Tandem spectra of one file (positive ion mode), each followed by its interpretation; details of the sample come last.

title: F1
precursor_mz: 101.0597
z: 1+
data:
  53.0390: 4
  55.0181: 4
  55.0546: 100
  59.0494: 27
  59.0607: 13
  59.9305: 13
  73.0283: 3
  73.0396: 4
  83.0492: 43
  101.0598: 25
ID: Ion C5H9O2+, likely [M+H]+ of C5H8O2; structure open. Estimated probability 0.96. Observed at 0.2 min.
Possible structures for C5H8O2 [M+H]+ (probability): 5-valerolactone, O=C1CCCCO1, p=0.47; pent-2-enoic acid, CCC=CC(=O)O, p=0.09; 4-ethyloxetan-2-one, CCC1CC(=O)O1, p=0.05; other, p=0.39
Fragment ions: 101.0598 = C5H9O2+ precursor; 83.0492 = C5H7O+ loss of H2O; 59.0494 = C3H7O+ loss of C2H2O; 55.0546 = C4H7+ loss of CH2O2

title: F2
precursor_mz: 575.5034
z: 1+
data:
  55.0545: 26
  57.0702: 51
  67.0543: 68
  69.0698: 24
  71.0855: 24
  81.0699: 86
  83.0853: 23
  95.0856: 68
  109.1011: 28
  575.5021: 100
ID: Ion C37H67O4+, likely [M+H-H2O]+ of C37H68O5; structure open. Estimated probability 0.92. Observed at 0.2 min.
Fragment ions: 575.5021 = C37H67O4+ precursor; 109.1011 = C8H13+; 95.0856 = C7H11+; 83.0853 = C6H11+; 81.0699 = C6H9+; 71.0855 = C5H11+; 69.0698 = C5H9+; 67.0543 = C5H7+; 57.0702 = C4H9+; 55.0545 = C4H7+

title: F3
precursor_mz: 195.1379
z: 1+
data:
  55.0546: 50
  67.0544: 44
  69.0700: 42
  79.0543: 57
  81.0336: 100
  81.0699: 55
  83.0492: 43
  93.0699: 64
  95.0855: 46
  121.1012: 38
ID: Precursor ion composition C12H19O2+; no structure assigned. Observed at 0.2 min.
Fragment ions: 121.1012 = C9H13+ loss of C3H6O2; 95.0855 = C7H11+; 93.0699 = C7H9+; 83.0492 = C5H7O+; 81.0699 = C6H9+; 81.0336 = C5H5O+; 79.0543 = C6H7+; 69.0700 = C5H9+; 67.0544 = C5H7+; 55.0546 = C4H7+

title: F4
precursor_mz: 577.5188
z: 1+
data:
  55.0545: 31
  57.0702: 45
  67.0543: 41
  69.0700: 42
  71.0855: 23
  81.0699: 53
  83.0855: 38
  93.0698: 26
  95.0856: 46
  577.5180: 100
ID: Best ion formula, uncertain: C37H69O4+. Observed at 0.1 min.
Fragment ions: 577.5180 = C37H69O4+ precursor; 95.0856 = C7H11+; 93.0698 = C7H9+; 83.0855 = C6H11+; 81.0699 = C6H9+; 71.0855 = C5H11+; 69.0700 = C5H9+; 67.0543 = C5H7+; 57.0702 = C4H9+; 55.0545 = C4H7+

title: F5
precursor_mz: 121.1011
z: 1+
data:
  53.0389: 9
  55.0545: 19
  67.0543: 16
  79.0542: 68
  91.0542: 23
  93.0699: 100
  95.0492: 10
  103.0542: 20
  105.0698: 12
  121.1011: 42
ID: Composition C9H13+; not identified further. Estimated probability 1.00. Observed at 0.2 min.
Fragment ions: 121.1011 = C9H13+ precursor; 105.0698 = C8H9+ loss of CH4; 93.0699 = C7H9+ loss of C2H4; 91.0542 = C7H7+ loss of C2H6; 79.0542 = C6H7+ loss of C3H6; 67.0543 = C5H7+ loss of C4H6; 55.0545 = C4H7+ loss of C5H6; 53.0389 = C4H5+ loss of C5H8

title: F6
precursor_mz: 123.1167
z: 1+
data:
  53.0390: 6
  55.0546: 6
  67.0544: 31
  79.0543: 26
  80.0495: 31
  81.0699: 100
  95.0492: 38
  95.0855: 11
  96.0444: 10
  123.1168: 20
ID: Composition C9H15+; not identified further. Estimated probability 0.98. Observed at 0.2 min.
Fragment ions: 123.1168 = C9H15+ precursor; 95.0855 = C7H11+ loss of C2H4; 81.0699 = C6H9+ loss of C3H6; 79.0543 = C6H7+ loss of C3H8; 67.0544 = C5H7+ loss of C4H8; 55.0546 = C4H7+ loss of C5H8; 53.0390 = C4H5+ loss of C5H10

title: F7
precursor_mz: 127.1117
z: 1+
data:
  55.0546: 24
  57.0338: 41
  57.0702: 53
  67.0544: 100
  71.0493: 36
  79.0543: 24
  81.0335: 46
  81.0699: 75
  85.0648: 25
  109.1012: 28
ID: Ion C8H15O+, likely [M+H]+ of C8H14O; structure open. Estimated probability 0.96. Observed at 0.2 min.
Fragment ions: 109.1012 = C8H13+ loss of H2O; 85.0648 = C5H9O+ loss of C3H6; 81.0699 = C6H9+ loss of C2H6O; 79.0543 = C6H7+ loss of C2H8O; 71.0493 = C4H7O+ loss of C4H8; 67.0544 = C5H7+ loss of C3H8O; 57.0702 = C4H9+ loss of C4H6O; 57.0338 = C3H5O+ loss of C5H10; 55.0546 = C4H7+ loss of C4H8O

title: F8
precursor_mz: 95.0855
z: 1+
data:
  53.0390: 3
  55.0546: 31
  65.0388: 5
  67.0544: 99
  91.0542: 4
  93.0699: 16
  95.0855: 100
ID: Composition C7H11+; not identified further. Estimated probability 1.00. Observed at 0.2 min.
Fragment ions: 95.0855 = C7H11+ precursor; 67.0544 = C5H7+ loss of C2H4; 65.0388 = C5H5+ loss of C2H6; 55.0546 = C4H7+ loss of C3H4

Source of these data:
Species: Mus musculus
MS platform: Q Exactive
Preparation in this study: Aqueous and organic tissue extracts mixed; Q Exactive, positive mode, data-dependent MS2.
Material: oesophagus tissue
Method: Q Exactive, positive mode, ddMS2
Extract: aqueous and organic extracts mixed
Project: Mice GIMap Oesophagus Positive
Repository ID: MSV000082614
